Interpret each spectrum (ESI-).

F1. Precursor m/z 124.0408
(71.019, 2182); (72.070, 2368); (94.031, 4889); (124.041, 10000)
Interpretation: Ion C6H6NO2-, likely [M-H]- of C6H7NO2; structure open. Confidence 0.92. Elutes at 4.3 min. Collision energy 30.
Candidates for C6H7NO2 [M-H]-, with the chance of each: 10% 4-oxooxane-3-carbonitrile, N#CC1COCCC1=O; 3% 5-methyl-4-oxooxolane-3-carbonitrile, CC1OCC(C#N)C1=O; 87% not listed
Fragment ions: 124.041: C6H6NO2- precursor; 94.031: C5H4NO-

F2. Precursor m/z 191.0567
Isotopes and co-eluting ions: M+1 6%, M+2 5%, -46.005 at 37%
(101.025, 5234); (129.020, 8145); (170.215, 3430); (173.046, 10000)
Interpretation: Composition C7H11O6-; not identified further. Confidence 1.00. Elutes at 4.1 min. Collision energy 30.
Fragment ions: 173.046: C7H9O5-; 129.020: C5H5O4-; 101.025: C4H5O3-

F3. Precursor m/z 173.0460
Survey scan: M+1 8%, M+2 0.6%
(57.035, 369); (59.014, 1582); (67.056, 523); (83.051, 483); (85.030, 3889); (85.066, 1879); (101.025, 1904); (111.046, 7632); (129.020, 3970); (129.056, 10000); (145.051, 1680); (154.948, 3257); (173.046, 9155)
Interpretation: Ion C7H9O5-, likely [M-H]- of C7H10O5; structure open. Confidence 0.99. Elutes at 4.4 min. Collision energy 30.
Candidates for C7H10O5 [M-H]-, with the chance of each: 30% 2-Oxoheptanedioic acid, O=C(O)CCCCC(=O)C(=O)O; 5% C=C(C(=O)O)C(O)CCC(=O)O (in silico); 4% 2-(2-oxoethyl)pentanedioic acid, O=CCC(CCC(=O)O)C(=O)O; 3% O=C(O)CCC1OC(=O)CC1O (in silico); 58% not listed
Fragment ions: 173.046: C7H9O5- precursor; 145.051: C6H9O4-; 129.056: C6H9O3-; 129.020: C5H5O4-; 111.046: C6H7O2-; 101.025: C4H5O3-; 85.066: C5H9O-; 85.030: C4H5O2-; 83.051: C5H7O-; 67.056: C5H7-; 59.014: C2H3O2-

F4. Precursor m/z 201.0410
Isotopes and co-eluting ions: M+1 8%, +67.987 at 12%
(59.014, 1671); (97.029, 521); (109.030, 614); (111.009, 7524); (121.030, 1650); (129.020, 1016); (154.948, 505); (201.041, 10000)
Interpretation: Composition C8H9O6-; not identified further. Confidence 1.00. Elutes at 4.1 min. Collision energy 30.
Fragment ions: 201.041: C8H9O6- precursor; 129.020: C5H5O4-; 121.030: C7H5O2-; 111.009: C5H3O3-; 109.030: C6H5O2-; 97.029: C5H5O2-; 59.014: C2H3O2-

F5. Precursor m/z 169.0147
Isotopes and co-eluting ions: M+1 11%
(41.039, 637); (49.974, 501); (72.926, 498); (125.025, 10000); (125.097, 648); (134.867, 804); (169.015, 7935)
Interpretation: Ion C7H5O5-, likely [M-H]- of C7H6O5; structure open. Confidence 0.95. Elutes at 4.4 min. Collision energy 30.
Candidates for C7H6O5 [M-H]-, with the chance of each: 50% Gallic acid, O=C(O)c1cc(O)c(O)c(O)c1; 8% Phloroglucinol carboxylic acid, O=C(O)c1c(O)cc(O)cc1O; 42% not listed
Fragment ions: 169.015: C7H5O5- precursor; 125.025: C6H5O3-

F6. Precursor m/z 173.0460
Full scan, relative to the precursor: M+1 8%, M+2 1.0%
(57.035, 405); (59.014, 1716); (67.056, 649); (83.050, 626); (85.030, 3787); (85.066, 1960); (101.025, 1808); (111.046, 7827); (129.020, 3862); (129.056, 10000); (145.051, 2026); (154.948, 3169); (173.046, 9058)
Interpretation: Ion C7H9O5-, likely [M-H]- of C7H10O5; structure open. Confidence 0.99. Elutes at 4.4 min. Collision energy 30.
Candidates for C7H10O5 [M-H]-, with the chance of each: 30% 2-Oxoheptanedioic acid, O=C(O)CCCCC(=O)C(=O)O; 5% C=C(C(=O)O)C(O)CCC(=O)O (in silico); 4% 2-(2-oxoethyl)pentanedioic acid, O=CCC(CCC(=O)O)C(=O)O; 3% O=C(O)CCC1OC(=O)CC1O (in silico); 58% not listed
Fragment ions: 173.046: C7H9O5- precursor; 145.051: C6H9O4-; 129.056: C6H9O3-; 129.020: C5H5O4-; 111.046: C6H7O2-; 101.025: C4H5O3-; 85.066: C5H9O-; 85.030: C4H5O2-; 83.050: C5H7O-; 67.056: C5H7-; 59.014: C2H3O2-; 57.035: C3H5O-

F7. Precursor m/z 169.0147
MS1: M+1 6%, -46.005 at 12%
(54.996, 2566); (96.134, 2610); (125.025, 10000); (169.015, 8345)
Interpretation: Composition C7H5O5-; not identified further. Confidence 1.00. Elutes at 4.1 min. Collision energy 30.
Fragment ions: 169.015: C7H5O5- precursor; 125.025: C6H5O3-

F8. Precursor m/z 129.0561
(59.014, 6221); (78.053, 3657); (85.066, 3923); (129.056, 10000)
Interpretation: Composition C6H9O3-; not identified further. Confidence 0.99. Elutes at 4.2 min. Collision energy 30.
Fragment ions: 129.056: C6H9O3- precursor; 85.066: C5H9O-; 59.014: C2H3O2-

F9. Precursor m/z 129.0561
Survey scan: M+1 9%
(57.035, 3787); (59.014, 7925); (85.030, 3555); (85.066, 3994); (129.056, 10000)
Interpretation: Composition C6H9O3-; not identified further. Confidence 1.00. Elutes at 4.1 min. Collision energy 30.
Fragment ions: 129.056: C6H9O3- precursor; 85.066: C5H9O-; 85.030: C4H5O2-; 59.014: C2H3O2-; 57.035: C3H5O-

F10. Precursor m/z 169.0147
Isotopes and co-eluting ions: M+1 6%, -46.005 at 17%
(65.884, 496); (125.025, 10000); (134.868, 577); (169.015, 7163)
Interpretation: Composition C7H5O5-; not identified further. Confidence 1.00. Elutes at 4.4 min. Collision energy 30.
Fragment ions: 169.015: C7H5O5- precursor; 125.025: C6H5O3-

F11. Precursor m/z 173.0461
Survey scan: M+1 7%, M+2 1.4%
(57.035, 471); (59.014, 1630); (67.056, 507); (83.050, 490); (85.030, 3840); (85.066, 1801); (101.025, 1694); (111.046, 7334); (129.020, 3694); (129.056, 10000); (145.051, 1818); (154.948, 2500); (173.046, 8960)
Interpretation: Ion C7H9O5-, likely [M-H]- of C7H10O5; structure open. Confidence 0.99. Elutes at 4.3 min. Collision energy 30.
Candidates for C7H10O5 [M-H]-, with the chance of each: 30% 2-Oxoheptanedioic acid, O=C(O)CCCCC(=O)C(=O)O; 5% C=C(C(=O)O)C(O)CCC(=O)O (in silico); 4% 2-(2-oxoethyl)pentanedioic acid, O=CCC(CCC(=O)O)C(=O)O; 3% O=C(O)CCC1OC(=O)CC1O (in silico); 58% not listed
Fragment ions: 173.046: C7H9O5- precursor; 145.051: C6H9O4-; 129.056: C6H9O3-; 129.020: C5H5O4-; 111.046: C6H7O2-; 101.025: C4H5O3-; 85.066: C5H9O-; 85.030: C4H5O2-; 83.050: C5H7O-; 67.056: C5H7-; 59.014: C2H3O2-; 57.035: C3H5O-

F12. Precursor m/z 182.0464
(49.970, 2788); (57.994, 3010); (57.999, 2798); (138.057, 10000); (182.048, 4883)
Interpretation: Ion C8H8NO4-, likely [M-H]- of C8H9NO4; structure open. Confidence 0.95. Elutes at 4.1 min. Collision energy 30.
Candidates for C8H9NO4 [M-H]-, with the chance of each: 30% Dihydroxyphenylglycine, NC(C(=O)O)c1cc(O)cc(O)c1; 70% not listed
Fragment ions: 182.048: C8H8NO4- precursor; 138.057: C7H8NO2-; 57.994: CNO2-

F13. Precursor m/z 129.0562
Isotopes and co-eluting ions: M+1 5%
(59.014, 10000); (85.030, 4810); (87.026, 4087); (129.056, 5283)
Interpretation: Composition C6H9O3-; not identified further. Confidence 1.00. Elutes at 4.3 min. Collision energy 30.
Fragment ions: 129.056: C6H9O3- precursor; 85.030: C4H5O2-; 59.014: C2H3O2-

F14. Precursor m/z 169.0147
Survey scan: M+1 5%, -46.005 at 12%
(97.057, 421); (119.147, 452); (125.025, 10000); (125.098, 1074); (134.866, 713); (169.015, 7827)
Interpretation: Composition C7H5O5-; not identified further. Confidence 1.00. Elutes at 4.5 min. Collision energy 30.
Fragment ions: 169.015: C7H5O5- precursor; 125.025: C6H5O3-

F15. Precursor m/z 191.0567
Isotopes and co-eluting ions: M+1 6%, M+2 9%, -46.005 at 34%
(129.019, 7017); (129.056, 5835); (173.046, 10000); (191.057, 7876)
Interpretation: Composition C7H11O6-; not identified further. Confidence 1.00. Elutes at 4.2 min. Collision energy 30.
Fragment ions: 191.057: C7H11O6- precursor; 173.046: C7H9O5-; 129.056: C6H9O3-; 129.019: C5H5O4-

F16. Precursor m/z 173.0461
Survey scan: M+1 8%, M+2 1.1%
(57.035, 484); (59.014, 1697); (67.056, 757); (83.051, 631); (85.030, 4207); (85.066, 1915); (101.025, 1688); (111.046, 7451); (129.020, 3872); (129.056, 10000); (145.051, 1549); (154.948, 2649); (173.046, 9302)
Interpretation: Composition C7H9O5-; not identified further. Confidence 1.00. Elutes at 4.2 min. Collision energy 30.
Fragment ions: 173.046: C7H9O5- precursor; 145.051: C6H9O4-; 129.056: C6H9O3-; 129.020: C5H5O4-; 111.046: C6H7O2-; 101.025: C4H5O3-; 85.066: C5H9O-; 85.030: C4H5O2-; 83.051: C5H7O-; 67.056: C5H7-; 59.014: C2H3O2-; 57.035: C3H5O-

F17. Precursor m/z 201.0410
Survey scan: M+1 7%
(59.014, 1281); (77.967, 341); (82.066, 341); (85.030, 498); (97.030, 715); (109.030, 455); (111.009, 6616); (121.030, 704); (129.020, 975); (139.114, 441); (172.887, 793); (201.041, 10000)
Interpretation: Composition C8H9O6-; not identified further. Confidence 1.00. Elutes at 4.2 min. Collision energy 30.
Fragment ions: 201.041: C8H9O6- precursor; 129.020: C5H5O4-; 121.030: C7H5O2-; 111.009: C5H3O3-; 109.030: C6H5O2-; 97.030: C5H5O2-; 85.030: C4H5O2-; 59.014: C2H3O2-

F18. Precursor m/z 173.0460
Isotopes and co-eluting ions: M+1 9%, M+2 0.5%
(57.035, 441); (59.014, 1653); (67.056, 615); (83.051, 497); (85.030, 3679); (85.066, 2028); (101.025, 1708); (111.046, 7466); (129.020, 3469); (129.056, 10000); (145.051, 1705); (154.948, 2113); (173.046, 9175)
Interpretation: Composition C7H9O5-; not identified further. Confidence 1.00. Elutes at 4.2 min. Collision energy 30.
Fragment ions: 173.046: C7H9O5- precursor; 145.051: C6H9O4-; 129.056: C6H9O3-; 129.020: C5H5O4-; 111.046: C6H7O2-; 101.025: C4H5O3-; 85.066: C5H9O-; 85.030: C4H5O2-; 83.051: C5H7O-; 67.056: C5H7-; 59.014: C2H3O2-; 57.035: C3H5O-

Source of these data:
Source: Acinetobacter johnsonii
MS platform: Thermo Orbitrap Exploris 120
Study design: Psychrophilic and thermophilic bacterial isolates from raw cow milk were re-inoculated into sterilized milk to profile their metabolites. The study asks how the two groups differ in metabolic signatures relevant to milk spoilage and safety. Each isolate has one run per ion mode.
Method: negative ion mode
Strain: isolate F22
Group: psychrophile
Material: sterilized milk culture
Treatment: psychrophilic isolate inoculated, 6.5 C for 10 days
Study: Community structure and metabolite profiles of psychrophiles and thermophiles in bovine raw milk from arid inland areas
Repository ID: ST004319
